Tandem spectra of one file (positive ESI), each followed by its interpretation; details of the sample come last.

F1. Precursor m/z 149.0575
105.0316 | 1000 (C5H6NaO+ (loss of C2H4O)); 77.0369 | 277; 149.0575 | 201 (C7H10NaO2+ precursor); 106.0351 | 78; 95.0473 | 39
Identity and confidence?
Ion formula C7H10NaO2+; adduct and structure open. May be an in-source fragment. Eluted at 6.0 min.

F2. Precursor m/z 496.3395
184.0711 | 1000; 104.1044 | 258; 496.3425 | 114 (C24H51NO7P+ precursor); 185.0739 | 80; 313.2704 | 61; 124.9957 | 61; 163.0726 | 41; 86.0967 | 33 (C5H12N+)
Which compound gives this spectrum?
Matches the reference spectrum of LPC 16:0: C24H51NO7P, ion [M]+. Belongs to lysophosphatidylcholine. Eluted at 6.5 min.

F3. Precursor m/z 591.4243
411.3603 | 1000 (C29H47O+); 412.3653 | 362; 589.4240 | 140; 413.3698 | 43
Annotation?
Likely formula C35H58O7 ([M+H]+, ion C35H59O7+). Eluted at 8.0 min.
Possible structures for C35H58O7 [M+H]+ (probability): CCC(CCC(C)C1CCC2C3C(=O)C=C4CC(OC5OC(CO)C(O)C(O)C5O)CCC4(C)C3CCC12C)C(C)C, p=0.47; other, p=0.53

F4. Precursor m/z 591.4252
411.3608 | 1000 (C29H47O+); 412.3655 | 326; 589.4229 | 125; 413.3682 | 38
What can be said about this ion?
Likely formula C35H58O7 ([M+H]+, ion C35H59O7+). Eluted at 8.0 min.
Possible structures for C35H58O7 [M+H]+ (probability): CCC(CCC(C)C1CCC2C3C(=O)C=C4CC(OC5OC(CO)C(O)C(O)C5O)CCC4(C)C3CCC12C)C(C)C, p=0.47; other, p=0.53

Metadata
Source: Homo sapiens
Mass spectrometer: maXis
Preparation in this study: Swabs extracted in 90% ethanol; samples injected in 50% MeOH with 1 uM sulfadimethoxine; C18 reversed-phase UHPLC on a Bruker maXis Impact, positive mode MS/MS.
Sample metadata: material: vaginal swab; method: C18 RP-UHPLC, positive, Bruker maXis Impact; clinical group: pregnant; treatment: before probiotic supplement
Title: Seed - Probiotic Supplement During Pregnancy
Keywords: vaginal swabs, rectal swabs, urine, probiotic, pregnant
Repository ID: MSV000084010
